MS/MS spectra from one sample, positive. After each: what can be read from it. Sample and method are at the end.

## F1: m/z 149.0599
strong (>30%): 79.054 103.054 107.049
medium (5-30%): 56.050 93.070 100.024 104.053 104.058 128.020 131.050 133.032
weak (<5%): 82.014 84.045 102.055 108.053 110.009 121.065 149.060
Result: Composition C9H9O2+; not identified further. Possibly formed in the source. Eluted at 0.5 min.
Peak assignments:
79.054 C6H7+ loss of C3H2O2
93.070 C7H9+ loss of C2O2
103.054 C8H7+ loss of CH2O2
107.049 C7H7O+ loss of C2H2O
121.065 C8H9O+ loss of CO
131.050 C9H7O+ loss of H2O
149.060 precursor

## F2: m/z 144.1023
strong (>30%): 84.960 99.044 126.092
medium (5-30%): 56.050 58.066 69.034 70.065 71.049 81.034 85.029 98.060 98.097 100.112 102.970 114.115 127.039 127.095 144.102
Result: Composition C7H14NO2+; not identified further. Eluted at 0.5 min.
Peak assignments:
56.050 C3H6N+ loss of C4H8O2
58.066 C3H8N+ loss of C4H6O2
69.034 C4H5O+ loss of C3H9NO
70.065 C4H8N+ loss of C3H6O2
71.049 C4H7O+ loss of C3H7NO
81.034 C5H5O+ loss of C2H9NO
85.029 C4H5O2+ loss of C3H9N
98.060 C5H8NO+ loss of C2H6O
98.097 C6H12N+ loss of CH2O2
99.044 C5H7O2+ loss of C2H7N
100.112 C6H14N+ loss of CO2
126.092 C7H12NO+ loss of H2O
144.102 precursor

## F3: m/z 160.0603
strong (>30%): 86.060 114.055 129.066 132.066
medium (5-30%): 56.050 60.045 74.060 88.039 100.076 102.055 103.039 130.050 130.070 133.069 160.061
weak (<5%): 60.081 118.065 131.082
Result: Composition C6H10NO4+; not identified further. Possibly formed in the source. Eluted at 0.6 min.
Peak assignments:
56.050 C3H6N+
60.045 C2H6NO+
60.081 C3H10N+ loss of C3O4
74.060 C3H8NO+ loss of C3H2O3
86.060 C4H8NO+ loss of C2H2O3
88.039 C3H6NO2+ loss of C3H4O2
102.055 C4H8NO2+ loss of C2H2O2
103.039 C4H7O3+ loss of C2H3NO
114.055 C5H8NO2+ loss of CH2O2
130.050 C5H8NO3+ loss of CH2O
132.066 C5H10NO3+ loss of CO
160.061 precursor

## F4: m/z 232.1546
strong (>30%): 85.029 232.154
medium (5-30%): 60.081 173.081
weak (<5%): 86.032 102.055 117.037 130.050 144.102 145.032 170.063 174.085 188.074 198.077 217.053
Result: Lipid CAR 4:0 (C11H21NO4, [M+H]+), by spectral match. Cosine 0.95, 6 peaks. Eluted at 0.6 min.
Peak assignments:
60.081 C3H10N+
85.029 C4H5O2+
144.102 C7H14NO2+ loss of C4H8O2
173.081 C8H13O4+ loss of C3H9N
232.154 precursor

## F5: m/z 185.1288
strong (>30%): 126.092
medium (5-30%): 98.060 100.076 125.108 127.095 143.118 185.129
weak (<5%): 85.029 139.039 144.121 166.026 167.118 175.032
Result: Composition C9H17N2O2+; not identified further. Eluted at 0.6 min.
Peak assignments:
98.060 C5H8NO+ loss of C4H9NO
100.076 C5H10NO+ loss of C4H7NO
125.108 C7H13N2+ loss of C2H4O2
126.092 C7H12NO+ loss of C2H5NO
143.118 C7H15N2O+ loss of C2H2O
185.129 precursor

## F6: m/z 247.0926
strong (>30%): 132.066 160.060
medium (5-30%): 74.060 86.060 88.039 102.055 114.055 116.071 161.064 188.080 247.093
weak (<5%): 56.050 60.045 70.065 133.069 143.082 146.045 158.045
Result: Composition C9H15N2O6+; not identified further. Eluted at 0.8 min.
Ranked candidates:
O=C(O)CN(CO)CCN(CC(=O)O)CC(=O)O as [M+H-H2O]+ (0.17)
C=[N+](CCN(CC(=O)O)CC(=O)O)CC(=O)O as [M]+ (0.06)
none of these (0.77)
Peak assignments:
74.060 C3H8NO+
86.060 C4H8NO+
88.039 C3H6NO2+
102.055 C4H8NO2+
114.055 C5H8NO2+
116.071 C5H10NO2+
132.066 C5H10NO3+
160.060 C6H10NO4+ loss of C3H5NO2
247.093 precursor

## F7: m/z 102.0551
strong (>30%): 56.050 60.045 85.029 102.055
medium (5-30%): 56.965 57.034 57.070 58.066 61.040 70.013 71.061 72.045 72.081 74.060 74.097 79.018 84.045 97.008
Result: Composition C4H8NO2+; not identified further. Possibly formed in the source. Eluted at 0.8 min.
Peak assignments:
56.050 C3H6N+ loss of CH2O2
57.034 C3H5O+ loss of CH3NO
58.066 C3H8N+ loss of CO2
60.045 C2H6NO+ loss of C2H2O
72.045 C3H6NO+ loss of CH2O
74.060 C3H8NO+ loss of CO
84.045 C4H6NO+ loss of H2O
85.029 C4H5O2+ loss of NH3
102.055 precursor

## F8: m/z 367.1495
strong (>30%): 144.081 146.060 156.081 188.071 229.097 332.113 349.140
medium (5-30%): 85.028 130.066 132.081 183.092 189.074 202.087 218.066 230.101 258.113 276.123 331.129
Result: [M+H]+ of C17H22N2O7. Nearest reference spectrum 1-beta-D-Glucopyranosyl-L-tryptophan, NC(Cc1cn(C2OC(CO)C(O)C(O)C2O)c2ccccc12)C(=O)O; the fit is partial, so an isomer is as likely. Class: Nucleosides, nucleotides, and analogues / Nucleoside and nucleotide analogues. Eluted at 0.9 min.
Peak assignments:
85.028 C4H5O2+
130.066 C9H8N+
132.081 C9H10N+
144.081 C10H10N+
146.060 C9H8NO+
156.081 C11H10N+
183.092 C12H11N2+
188.071 C11H10NO2+
202.087 C12H12NO2+
218.066 C8H12NO6+
229.097 C13H13N2O2+
258.113 C15H16NO3+
276.123 C15H18NO4+ loss of C2H5NO3
332.113 C17H18NO6+ loss of H2O + NH3

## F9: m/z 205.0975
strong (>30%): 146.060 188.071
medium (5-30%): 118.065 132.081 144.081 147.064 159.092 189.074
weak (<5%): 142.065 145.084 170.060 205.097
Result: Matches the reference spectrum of Tryptophan. Formula C11H12N2O2, ion [M+H]+, structure NC(Cc1c[nH]c2ccccc12)C(=O)O. The isomer O=C(O)CNCc1c[nH]c2ccccc12 fits about as well. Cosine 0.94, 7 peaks. Eluted at 1.0 min.
Peak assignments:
118.065 C8H8N+ loss of C3H5NO2
132.081 C9H10N+ loss of C2H3NO2
142.065 C10H8N+ loss of CH5NO2
144.081 C10H10N+ loss of CH3NO2
146.060 C9H8NO+ loss of C2H5NO
159.092 C10H11N2+ loss of CH2O2
170.060 C11H8NO+ loss of H2O + NH3
188.071 C11H10NO2+ loss of NH3
205.097 precursor

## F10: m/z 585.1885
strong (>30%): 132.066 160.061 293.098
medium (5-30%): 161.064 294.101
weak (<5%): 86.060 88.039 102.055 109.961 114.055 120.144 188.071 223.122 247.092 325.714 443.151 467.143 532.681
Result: Composition C20H33N4O16+; not identified further. Class: Carboxylic acids and derivatives. Eluted at 1.0 min.
Ranked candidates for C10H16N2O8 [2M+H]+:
EDTA, O=C(O)CN(CCN(CC(=O)O)CC(=O)O)CC(=O)O (0.30)
none of these (0.70)
Peak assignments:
132.066 C5H10NO3+
160.061 C6H10NO4+
293.098 C10H17N2O8+

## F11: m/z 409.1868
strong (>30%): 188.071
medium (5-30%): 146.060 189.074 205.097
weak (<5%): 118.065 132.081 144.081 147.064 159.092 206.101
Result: Composition C22H25N4O4+; not identified further. Class: Indoles and derivatives. Eluted at 1.0 min.
Ranked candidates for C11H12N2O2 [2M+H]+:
Tryptophan, NC(Cc1c[nH]c2ccccc12)C(=O)O (0.30)
none of these (0.70)
Peak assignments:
146.060 C9H8NO+
188.071 C11H10NO2+
205.097 C11H13N2O2+

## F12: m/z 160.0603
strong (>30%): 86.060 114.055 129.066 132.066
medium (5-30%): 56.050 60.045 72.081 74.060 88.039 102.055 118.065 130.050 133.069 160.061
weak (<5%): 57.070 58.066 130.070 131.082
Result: Composition C6H10NO4+; not identified further. Possibly formed in the source. Eluted at 1.1 min.
Peak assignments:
56.050 C3H6N+
58.066 C3H8N+
60.045 C2H6NO+
72.081 C4H10N+ loss of C2O4
74.060 C3H8NO+ loss of C3H2O3
86.060 C4H8NO+ loss of C2H2O3
88.039 C3H6NO2+ loss of C3H4O2
102.055 C4H8NO2+ loss of C2H2O2
114.055 C5H8NO2+ loss of CH2O2
130.050 C5H8NO3+ loss of CH2O
132.066 C5H10NO3+ loss of CO
160.061 precursor

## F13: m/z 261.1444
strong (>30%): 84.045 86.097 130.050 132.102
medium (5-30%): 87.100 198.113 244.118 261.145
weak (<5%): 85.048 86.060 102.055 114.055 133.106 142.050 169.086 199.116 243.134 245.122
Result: [M+H]+, C11H20N2O5, CC(C)CC(NC(=O)CCC(N)C(=O)O)C(=O)O, gamma-Glutamylleucine [level 2] No standard was run, so an isomer is possible. Class: Carboxylic acids and derivatives. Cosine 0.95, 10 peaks. Eluted at 1.1 min.
Peak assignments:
84.045 C4H6NO+
86.060 C4H8NO+
86.097 C5H12N+
102.055 C4H8NO2+
130.050 C5H8NO3+
132.102 C6H14NO2+
142.050 C6H8NO3+
169.086 C9H13O3+ loss of C2H8N2O2
198.113 C10H16NO3+ loss of CH5NO2
243.134 C11H19N2O4+ loss of H2O
244.118 C11H18NO5+ loss of NH3
261.145 precursor

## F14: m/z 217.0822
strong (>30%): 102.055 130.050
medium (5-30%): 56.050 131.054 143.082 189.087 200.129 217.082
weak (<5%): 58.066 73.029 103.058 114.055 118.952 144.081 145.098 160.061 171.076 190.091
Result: Composition C8H13N2O5+; not identified further. Eluted at 1.2 min.
Peak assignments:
56.050 C3H6N+
102.055 C4H8NO2+
130.050 C5H8NO3+ loss of C3H5NO2
143.082 C6H11N2O2+ loss of C2H2O3
171.076 C7H11N2O3+ loss of CH2O2
189.087 C7H13N2O4+ loss of CO
217.082 precursor

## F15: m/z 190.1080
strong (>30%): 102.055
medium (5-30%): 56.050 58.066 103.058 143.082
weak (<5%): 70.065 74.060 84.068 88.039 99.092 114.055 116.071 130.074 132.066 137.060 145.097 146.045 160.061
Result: Composition C8H16NO4+; not identified further. Eluted at 1.3 min.
Peak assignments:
56.050 C3H6N+
58.066 C3H8N+
70.065 C4H8N+
102.055 C4H8NO2+ loss of C4H8O2
114.055 C5H8NO2+ loss of C3H8O2
132.066 C5H10NO3+ loss of C3H6O

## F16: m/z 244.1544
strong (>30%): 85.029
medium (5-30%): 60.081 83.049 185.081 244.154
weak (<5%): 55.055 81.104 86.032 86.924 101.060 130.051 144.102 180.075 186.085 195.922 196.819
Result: Composition C12H22NO4+; not identified further. Class: Fatty Acyls. Eluted at 1.3 min.
Peak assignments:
60.081 C3H10N+
83.049 C5H7O+
85.029 C4H5O2+
185.081 C9H13O4+ loss of C3H9N
244.154 precursor

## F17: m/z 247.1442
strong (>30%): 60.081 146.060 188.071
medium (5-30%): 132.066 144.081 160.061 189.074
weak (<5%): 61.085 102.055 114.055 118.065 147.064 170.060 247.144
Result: [M+H]+ of Hypaphorine (C14H18N2O2); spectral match. C[N+](C)(C)C(Cc1c[nH]c2ccccc12)C(=O)[O-]. Compound class: Organic acids and derivatives > Carboxylic acids and derivatives. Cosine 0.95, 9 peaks. Eluted at 1.4 min.
Peak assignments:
60.081 C3H10N+ protonated trimethylamine
118.065 C8H8N+ from *c1c[nH]c2ccccc12
144.081 C10H10N+
146.060 C9H8NO+
170.060 C11H8NO+ loss of C3H11NO
188.071 C11H10NO2+ loss of C3H9N
247.144 precursor

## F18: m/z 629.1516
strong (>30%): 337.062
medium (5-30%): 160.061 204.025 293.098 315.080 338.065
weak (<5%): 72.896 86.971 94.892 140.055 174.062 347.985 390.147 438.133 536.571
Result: Unknown. Eluted at 1.5 min.

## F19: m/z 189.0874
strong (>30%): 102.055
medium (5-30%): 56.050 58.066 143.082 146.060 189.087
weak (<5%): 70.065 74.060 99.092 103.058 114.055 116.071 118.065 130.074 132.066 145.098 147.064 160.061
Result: Composition C7H13N2O4+; not identified further. Possibly formed in the source. Eluted at 1.5 min.
Peak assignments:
56.050 C3H6N+
58.066 C3H8N+
70.065 C4H8N+
102.055 C4H8NO2+ loss of C3H5NO2
114.055 C5H8NO2+ loss of C2H5NO2
143.082 C6H11N2O2+ loss of CH2O2
189.087 precursor

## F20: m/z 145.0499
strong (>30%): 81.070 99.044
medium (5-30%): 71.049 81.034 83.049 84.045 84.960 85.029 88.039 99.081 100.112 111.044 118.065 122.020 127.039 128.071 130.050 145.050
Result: Composition C6H9O4+; not identified further. Eluted at 1.6 min.
Peak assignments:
71.049 C4H7O+ loss of C2H2O3
81.034 C5H5O+ loss of CH2O2 + H2O
83.049 C5H7O+ loss of CH2O3
85.029 C4H5O2+ loss of C2H4O2
99.044 C5H7O2+ loss of CH2O2
127.039 C6H7O3+ loss of H2O
145.050 precursor

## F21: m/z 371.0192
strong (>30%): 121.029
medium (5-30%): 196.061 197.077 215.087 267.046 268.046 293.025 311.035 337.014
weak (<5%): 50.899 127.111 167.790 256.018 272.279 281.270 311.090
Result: Unassigned. Eluted at 1.7 min.

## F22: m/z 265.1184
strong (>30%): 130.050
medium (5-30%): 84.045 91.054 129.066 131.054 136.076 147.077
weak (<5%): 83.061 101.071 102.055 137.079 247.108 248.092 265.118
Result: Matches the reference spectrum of Phenylacetylglutamine. Formula C13H16N2O4, ion [M+H]+, structure NC(=O)CCC(NC(=O)Cc1ccccc1)C(=O)O. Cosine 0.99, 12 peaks. Eluted at 2.0 min.
Peak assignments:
83.061 C4H7N2+
84.045 C4H6NO+
91.054 C7H7+ benzyl/tropylium
101.071 C4H9N2O+
102.055 C4H8NO2+
129.066 C5H9N2O2+
130.050 C5H8NO3+ from *C(CCC(N)=O)C(=O)O
136.076 C8H10NO+ from *NC(=O)Cc1ccccc1
147.077 C5H11N2O3+ from *NC(CCC(N)=O)C(=O)O
247.108 C13H15N2O3+ loss of H2O
248.092 C13H14NO4+ loss of NH3
265.118 precursor

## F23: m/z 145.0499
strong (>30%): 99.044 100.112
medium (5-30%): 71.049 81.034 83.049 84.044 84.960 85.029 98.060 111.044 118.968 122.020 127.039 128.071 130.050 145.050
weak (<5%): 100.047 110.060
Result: Composition C6H9O4+; not identified further. Eluted at 2.1 min.
Peak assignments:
71.049 C4H7O+ loss of C2H2O3
81.034 C5H5O+ loss of CH2O2 + H2O
83.049 C5H7O+ loss of CH2O3
85.029 C4H5O2+ loss of C2H4O2
99.044 C5H7O2+ loss of CH2O2
127.039 C6H7O3+ loss of H2O
145.050 precursor

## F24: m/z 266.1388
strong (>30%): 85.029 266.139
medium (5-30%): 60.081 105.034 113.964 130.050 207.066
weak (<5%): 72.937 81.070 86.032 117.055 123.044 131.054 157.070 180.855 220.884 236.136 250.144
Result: Composition C14H20NO4+; not identified further. Eluted at 2.1 min.
Peak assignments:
60.081 C3H10N+
85.029 C4H5O2+
105.034 C7H5O+
130.050 C5H8NO3+
207.066 C11H11O4+ loss of C3H9N
266.139 precursor

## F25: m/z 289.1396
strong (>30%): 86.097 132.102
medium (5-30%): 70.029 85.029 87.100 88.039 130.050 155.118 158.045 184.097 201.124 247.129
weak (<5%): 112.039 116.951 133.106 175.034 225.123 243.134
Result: Likely formula C12H20N2O6 ([M+H]+, ion C12H21N2O6+). Eluted at 2.2 min.
Peak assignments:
70.029 C3H4NO+
85.029 C4H5O2+
86.097 C5H12N+
88.039 C3H6NO2+
130.050 C5H8NO3+
132.102 C6H14NO2+
155.118 C8H15N2O+
158.045 C6H8NO4+
184.097 C9H14NO3+
201.124 C9H17N2O3+ loss of C3H4O3
247.129 C10H19N2O5+ loss of C2H2O

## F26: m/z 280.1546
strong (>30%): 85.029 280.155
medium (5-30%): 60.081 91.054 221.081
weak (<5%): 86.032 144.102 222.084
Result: Phenylacetyl-carnitine, C15H22NO4, [M]+, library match (level 2). SMILES C[N+](C)(C)CC(CC(=O)O)OC(=O)Cc1ccccc1. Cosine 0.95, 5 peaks. Eluted at 2.3 min.
Peak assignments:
60.081 C3H10N+ protonated trimethylamine
85.029 C4H5O2+ acylcarnitine marker
91.054 C7H7+ benzyl/tropylium
144.102 C7H14NO2+
221.081 C12H13O4+ from *CC(CC(=O)O)OC(=O)Cc1ccccc1
280.155 precursor

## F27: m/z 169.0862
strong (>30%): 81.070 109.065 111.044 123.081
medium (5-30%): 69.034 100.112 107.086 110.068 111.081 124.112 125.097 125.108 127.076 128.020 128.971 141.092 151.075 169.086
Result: Composition C9H13O3+; not identified further. Eluted at 2.3 min.
Peak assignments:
69.034 C4H5O+
81.070 C6H9+ loss of C3H4O3
107.086 C8H11+ loss of CH2O3
109.065 C7H9O+ loss of C2H4O2
111.044 C6H7O2+ loss of C3H6O
111.081 C7H11O+ loss of C2H2O2
123.081 C8H11O+ loss of CH2O2
125.097 C8H13O+ loss of CO2
127.076 C7H11O2+ loss of C2H2O
141.092 C8H13O2+ loss of CO
151.075 C9H11O2+ loss of H2O
169.086 precursor

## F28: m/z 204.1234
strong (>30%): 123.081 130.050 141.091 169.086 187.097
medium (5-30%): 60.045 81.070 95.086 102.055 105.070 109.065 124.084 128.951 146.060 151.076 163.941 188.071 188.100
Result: Composition C9H18NO4+; not identified further. Eluted at 2.4 min.
Peak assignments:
60.045 C2H6NO+
81.070 C6H9+
95.086 C7H11+
102.055 C4H8NO2+
105.070 C8H9+ loss of CH9NO4
109.065 C7H9O+ loss of C2H9NO3
123.081 C8H11O+ loss of CH7NO3
130.050 C5H8NO3+ loss of C4H10O
141.091 C8H13O2+ loss of CH5NO2
151.076 C9H11O2+ loss of 2 H2O + NH3
169.086 C9H13O3+ loss of H2O + NH3
187.097 C9H15O4+ loss of NH3

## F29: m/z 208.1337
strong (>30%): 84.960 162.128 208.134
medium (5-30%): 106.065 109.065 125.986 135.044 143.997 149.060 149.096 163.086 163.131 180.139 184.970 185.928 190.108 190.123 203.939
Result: Composition C12H18NO2+; not identified further. Class: Pyridines and derivatives. Eluted at 2.4 min.
Peak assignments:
106.065 C7H8N+
109.065 C7H9O+ loss of C5H9NO
135.044 C8H7O2+ loss of C4H11N
149.060 C9H9O2+ loss of C3H9N
149.096 C10H13O+ loss of C2H5NO
162.128 C11H16N+ loss of CH2O2
180.139 C11H18NO+ loss of CO
190.123 C12H16NO+ loss of H2O
208.134 precursor

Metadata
Organism or sample type: Homo sapiens
MS platform: Q Exactive
Study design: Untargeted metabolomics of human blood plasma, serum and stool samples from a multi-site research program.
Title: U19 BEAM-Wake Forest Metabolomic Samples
Tags: Serum, Plasma, Fecal
